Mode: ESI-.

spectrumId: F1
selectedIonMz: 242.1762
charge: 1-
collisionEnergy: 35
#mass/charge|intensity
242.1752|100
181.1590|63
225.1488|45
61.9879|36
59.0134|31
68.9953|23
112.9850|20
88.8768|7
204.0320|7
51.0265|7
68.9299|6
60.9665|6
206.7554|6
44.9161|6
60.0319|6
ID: The ion is C13H24NO3-. RT 0.1 min.
Peak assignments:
- 59.0134: C2H3O2-
- 181.1590: C12H21O- (CH3NO2 lost)
- 225.1488: C13H21O3- (NH3 lost)
- 242.1752: C13H24NO3- precursor

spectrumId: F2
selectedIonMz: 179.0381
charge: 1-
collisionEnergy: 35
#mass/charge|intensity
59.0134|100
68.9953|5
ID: C6H11O4S-; most likely C6H12O4S as [M-H]-. No structure assigned. RT 0.2 min.
Peak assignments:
- 59.0134: C2H3O2-

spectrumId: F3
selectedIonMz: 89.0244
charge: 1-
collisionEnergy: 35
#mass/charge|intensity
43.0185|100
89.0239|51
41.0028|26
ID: The ion is C3H5O3-. May be an in-source fragment. RT 0.2 min.
Peak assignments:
- 41.0028: C2HO- (CH4O2 lost)
- 43.0185: C2H3O- (CH2O2 lost)
- 89.0239: C3H5O3- precursor

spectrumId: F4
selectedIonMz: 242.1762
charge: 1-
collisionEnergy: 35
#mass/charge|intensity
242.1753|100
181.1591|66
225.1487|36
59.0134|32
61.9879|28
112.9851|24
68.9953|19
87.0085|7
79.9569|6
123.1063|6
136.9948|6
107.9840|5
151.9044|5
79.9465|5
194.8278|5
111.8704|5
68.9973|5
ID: The ion is C13H24NO3-. RT 0.7 min.
Peak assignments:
- 59.0134: C2H3O2-
- 68.9973: C3HO2-
- 87.0085: C3H3O3-
- 181.1591: C12H21O- (CH3NO2 lost)
- 225.1487: C13H21O3- (NH3 lost)
- 242.1753: C13H24NO3- precursor

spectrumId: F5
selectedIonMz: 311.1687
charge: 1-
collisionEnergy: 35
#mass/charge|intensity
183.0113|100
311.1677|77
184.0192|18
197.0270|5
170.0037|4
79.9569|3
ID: C17H27O3S-; most likely C17H28O3S as [M-H]-. No structure assigned. RT 0.7 min.
Peak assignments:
- 183.0113: C8H7O3S-
- 184.0192: C8H8O3S-•
- 197.0270: C9H9O3S-
- 311.1677: C17H27O3S- precursor
Possible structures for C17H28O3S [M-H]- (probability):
- 4-undecan-3-ylbenzenesulfonic acid, CCCCCCCCC(CC)c1ccc(S(=O)(=O)O)cc1 0.13
- 4-undecan-6-ylbenzenesulfonic acid, CCCCCC(CCCCC)c1ccc(S(=O)(=O)O)cc1 0.11
- C11-LAS, CCCCCCC(CCCC)c1ccc(S(=O)(=O)O)cc1 0.07
- 4-undecan-2-ylbenzenesulfonic acid, CCCCCCCCCC(C)c1ccc(S(=O)(=O)O)cc1 0.07
- other 0.62

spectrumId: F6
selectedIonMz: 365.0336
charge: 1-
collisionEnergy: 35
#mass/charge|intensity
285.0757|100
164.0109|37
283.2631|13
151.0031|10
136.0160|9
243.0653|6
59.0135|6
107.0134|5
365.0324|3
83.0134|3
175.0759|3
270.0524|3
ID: Level 4: C16H14O8S | [M-H]-. RT 0.8 min.
Peak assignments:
- 59.0135: C2H3O2-
- 243.0653: C14H11O4-
- 285.0757: C16H13O5- (SO3 lost)
- 365.0324: C16H13O8S- precursor

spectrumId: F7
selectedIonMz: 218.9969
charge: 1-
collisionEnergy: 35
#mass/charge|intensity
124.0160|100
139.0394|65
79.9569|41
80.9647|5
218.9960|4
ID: C7H7O6S-; most likely C7H8O6S as [M-H]-. No structure assigned. Class: Organic sulfuric acids and derivatives. RT 0.8 min.
Peak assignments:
- 80.9647: HO3S-
- 124.0160: C6H4O3-•
- 139.0394: C7H7O3- (SO3 lost)
- 218.9960: C7H7O6S- precursor
Possible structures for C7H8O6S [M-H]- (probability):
- (4-hydroxy-2-methoxyphenyl) hydrogen sulfate, COc1cc(O)ccc1OS(=O)(=O)O 0.16
- COc1cc(OS(=O)(=O)O)ccc1O (in silico) 0.07
- 2-methylpyrogallol sulfate, COc1c(O)cccc1OS(=O)(=O)O 0.06
- other 0.71

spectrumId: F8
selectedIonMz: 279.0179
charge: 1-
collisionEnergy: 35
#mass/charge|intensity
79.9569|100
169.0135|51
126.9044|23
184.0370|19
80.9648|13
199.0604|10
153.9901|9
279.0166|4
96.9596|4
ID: C9H11O8S-; most likely C9H12O8S as [M-H]-. No structure assigned. Class: Organic sulfuric acids and derivatives. RT 0.8 min.
Peak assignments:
- 80.9648: HO3S-
- 169.0135: C7H5O5-
- 184.0370: C8H8O5-•
- 199.0604: C9H11O5- (SO3 lost)
- 279.0166: C9H11O8S- precursor

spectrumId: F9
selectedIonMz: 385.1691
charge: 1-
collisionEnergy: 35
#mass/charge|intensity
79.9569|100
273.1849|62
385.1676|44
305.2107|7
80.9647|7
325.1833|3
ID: Tentative composition C19H29O6S-. Another ion of the same compound would help confirm this. RT 0.8 min.
Peak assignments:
- 80.9647: HO3S-
- 273.1849: C18H25O2-
- 305.2107: C19H29O3- (SO3 lost)
- 385.1676: C19H29O6S- precursor

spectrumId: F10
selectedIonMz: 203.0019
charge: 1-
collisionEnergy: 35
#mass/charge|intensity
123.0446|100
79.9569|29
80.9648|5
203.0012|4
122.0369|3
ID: C7H7O5S-; most likely C7H8O5S as [M-H]-. No structure assigned. Class: Organic sulfuric acids and derivatives. RT 0.8 min.
Peak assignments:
- 80.9648: HO3S-
- 123.0446: C7H7O2- (SO3 lost)
- 203.0012: C7H7O5S- precursor
Possible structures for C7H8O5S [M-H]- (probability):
- 2-Methoxyphenol sulfate, COc1ccccc1OS(=O)(=O)O 0.26
- 3-Methoxyphenol sulfate, COc1cccc(OS(=O)(=O)O)c1 0.07
- other 0.67

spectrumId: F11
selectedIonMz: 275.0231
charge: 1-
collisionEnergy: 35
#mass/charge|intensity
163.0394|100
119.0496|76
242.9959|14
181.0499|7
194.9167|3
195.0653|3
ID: C10H11O7S-; most likely C10H12O7S as [M-H]-. No structure assigned. Class: Benzene and substituted derivatives. RT 0.8 min.
Peak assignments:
- 119.0496: C8H7O-
- 163.0394: C9H7O3-
- 181.0499: C9H9O4- (CH2O3S lost)
- 242.9959: C9H7O6S- (CH4O lost)

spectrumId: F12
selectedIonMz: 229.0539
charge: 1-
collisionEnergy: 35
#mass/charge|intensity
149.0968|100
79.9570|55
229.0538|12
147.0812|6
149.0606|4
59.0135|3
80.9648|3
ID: C10H13O4S-; most likely C10H14O4S as [M-H]-. No structure assigned. Class: Organic sulfuric acids and derivatives. RT 0.8 min.
Peak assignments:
- 147.0812: C10H11O- (H2O3S lost)
- 149.0606: C9H9O2- (CH4O2S lost)
- 149.0968: C10H13O- (SO3 lost)
- 229.0538: C10H13O4S- precursor
Possible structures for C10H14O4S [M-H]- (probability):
- thymol sulfate, Cc1ccc(C(C)C)c(OS(=O)(=O)O)c1 0.10
- (2-methyl-5-propan-2-ylphenyl) hydrogen sulfate, Cc1ccc(C(C)C)cc1OS(=O)(=O)O 0.09
- other 0.81

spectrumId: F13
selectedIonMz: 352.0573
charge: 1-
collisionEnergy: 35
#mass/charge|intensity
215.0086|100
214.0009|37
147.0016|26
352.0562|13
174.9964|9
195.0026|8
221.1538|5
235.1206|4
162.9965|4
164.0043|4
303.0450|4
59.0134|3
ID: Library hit: 4'-O-Demethyl pantoprazole sulfide; C15H13F2N3O3S; [M-H]-; COc1c(CSc2nc3ccc(OC(F)F)cc3[nH]2)[nH]ccc1=O. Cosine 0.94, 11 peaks. RT 0.8 min.
Peak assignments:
- 214.0009: C8H4F2N2OS-•
- 215.0086: C8H5F2N2OS-
- 352.0562: C15H12F2N3O3S- precursor

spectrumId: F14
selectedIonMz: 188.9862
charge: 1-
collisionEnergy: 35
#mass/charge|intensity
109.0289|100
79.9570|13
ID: C6H5O5S-; most likely C6H6O5S as [M-H]-. No structure assigned. RT 0.8 min.
Peak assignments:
- 109.0289: C6H5O2- (SO3 lost)
Possible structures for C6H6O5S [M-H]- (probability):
- Pyrocatechol sulfate, O=S(=O)(O)Oc1ccccc1O 0.17
- Quinol sulfate, O=S(=O)(O)Oc1ccc(O)cc1 0.05
- other 0.78

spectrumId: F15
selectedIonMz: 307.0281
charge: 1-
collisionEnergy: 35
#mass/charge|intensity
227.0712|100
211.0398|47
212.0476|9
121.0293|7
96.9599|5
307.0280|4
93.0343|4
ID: C14H11O6S-; most likely C14H12O6S as [M-H]-. No structure assigned. Class: Benzene and substituted derivatives. RT 0.8 min.
Peak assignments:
- 96.9599: HO4S-
- 121.0293: C7H5O2-
- 211.0398: C13H7O3- (CH4O3S lost)
- 227.0712: C14H11O3- (SO3 lost)
- 307.0280: C14H11O6S- precursor

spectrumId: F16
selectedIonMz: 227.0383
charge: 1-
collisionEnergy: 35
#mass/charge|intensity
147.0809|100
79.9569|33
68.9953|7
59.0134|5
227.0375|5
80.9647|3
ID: C10H11O4S-; most likely C10H12O4S as [M-H]-. No structure assigned. Class: Organic sulfuric acids and derivatives. RT 0.8 min.
Peak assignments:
- 59.0134: C2H3O2-
- 147.0809: C10H11O- (SO3 lost)
- 227.0375: C10H11O4S- precursor

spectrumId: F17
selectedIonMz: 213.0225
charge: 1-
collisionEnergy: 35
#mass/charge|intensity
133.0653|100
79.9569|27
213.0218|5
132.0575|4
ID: C9H9O4S-; most likely C9H10O4S as [M-H]-. No structure assigned. Class: Organic sulfuric acids and derivatives. RT 0.8 min.
Peak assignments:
- 133.0653: C9H9O- (SO3 lost)
- 213.0218: C9H9O4S- precursor
Possible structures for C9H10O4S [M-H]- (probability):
- (4-prop-1-enylphenyl) hydrogen sulfate, CC=Cc1ccc(OS(=O)(=O)O)cc1 (in silico) 0.13
- other 0.87

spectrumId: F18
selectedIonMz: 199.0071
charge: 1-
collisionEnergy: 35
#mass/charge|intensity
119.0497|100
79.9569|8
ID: C8H7O4S-; most likely C8H8O4S as [M-H]-. No structure assigned. Class: Organic sulfuric acids and derivatives. RT 0.8 min.
Peak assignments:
- 119.0497: C8H7O- (SO3 lost)
Possible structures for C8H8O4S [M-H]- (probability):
- 4-vinylphenol sulfate, C=Cc1ccc(OS(=O)(=O)O)cc1 0.18
- (3-ethenylphenyl)oxidanesulfonic acid, C=Cc1cccc(OS(=O)(=O)O)c1 0.05
- other 0.77

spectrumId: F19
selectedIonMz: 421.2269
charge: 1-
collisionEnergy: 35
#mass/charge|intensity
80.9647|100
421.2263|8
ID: C20H37O7S-; most likely C20H38O7S as [M-H]-. No structure assigned. Class: Fatty Acyls. RT 0.8 min.
Peak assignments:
- 80.9647: HO3S-
- 421.2263: C20H37O7S- precursor
Possible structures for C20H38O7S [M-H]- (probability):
- Docusate, CCCCC(CC)COC(=O)CC(C(=O)OCC(CC)CCCC)S(=O)(=O)O 0.30
- 1,4-dioctoxy-1,4-dioxobutane-2-sulfonic acid, CCCCCCCCOC(=O)CC(C(=O)OCCCCCCCC)S(=O)(=O)O 0.13
- CC(COC(=O)CC(C(=O)OCC(C)CC(C)(C)C)S(=O)(=O)O)CC(C)(C)C 0.09
- CCCC(C)C(CC)OC(=O)CC(C(=O)OC(CC)C(C)CCC)S(=O)(=O)O 0.08
- 1,4-bis(3,4-dimethylhexoxy)-1,4-dioxobutane-2-sulfonic acid, CCC(C)C(C)CCOC(=O)CC(C(=O)OCCC(C)C(C)CC)S(=O)(=O)O 0.04
- other 0.36

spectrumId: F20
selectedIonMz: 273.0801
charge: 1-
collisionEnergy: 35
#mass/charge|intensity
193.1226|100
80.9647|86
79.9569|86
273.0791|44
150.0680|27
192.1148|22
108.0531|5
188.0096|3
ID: C12H17O5S-; most likely C12H18O5S as [M-H]-. No structure assigned. Class: Organic sulfuric acids and derivatives. RT 0.8 min.
Peak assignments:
- 80.9647: HO3S-
- 150.0680: C9H10O2-•
- 192.1148: C12H16O2-•
- 193.1226: C12H17O2- (SO3 lost)
- 273.0791: C12H17O5S- precursor
Possible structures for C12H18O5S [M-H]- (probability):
- [4-hydroxy-3,5-di(propan-2-yl)phenyl] hydrogen sulfate, CC(C)c1cc(OS(=O)(=O)O)cc(C(C)C)c1O 0.09
- CC(C)c1cc(OS(=O)(=O)O)c(C(C)C)cc1O (in silico) 0.05
- CC(C)c1cc(O)cc(C(C)C)c1OS(=O)(=O)O (in silico) 0.03
- other 0.83

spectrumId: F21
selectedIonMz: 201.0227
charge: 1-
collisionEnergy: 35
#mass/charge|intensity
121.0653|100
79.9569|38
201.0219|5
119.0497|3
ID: Best formula C8H10O4S as [M-H]-; not identified further. RT 0.8 min.
Peak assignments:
- 121.0653: C8H9O- (SO3 lost)
- 201.0219: C8H9O4S- precursor

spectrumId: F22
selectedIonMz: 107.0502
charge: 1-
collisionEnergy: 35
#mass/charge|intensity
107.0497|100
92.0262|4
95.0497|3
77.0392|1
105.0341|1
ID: The ion is C7H7O-. Class: Phenols. May be an in-source fragment. RT 0.8 min.
Peak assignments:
- 77.0392: C6H5- (CH2O lost)
- 92.0262: C6H4O-•
- 107.0497: C7H7O- precursor

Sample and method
Organism: Homo sapiens
Mass spectrometer: Thermo Orbitrap Fusion Lumos Tribrid
Study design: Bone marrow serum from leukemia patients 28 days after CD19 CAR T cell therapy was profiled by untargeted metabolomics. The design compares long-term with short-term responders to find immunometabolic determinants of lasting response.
Run details: material: bone marrow serum; time: day 28 after CAR T infusion; treatment: CD19 CAR T cell therapy; clinical group: leukemia, long-term responder to CD19 CAR T therapy; method: HILIC negative
Dataset: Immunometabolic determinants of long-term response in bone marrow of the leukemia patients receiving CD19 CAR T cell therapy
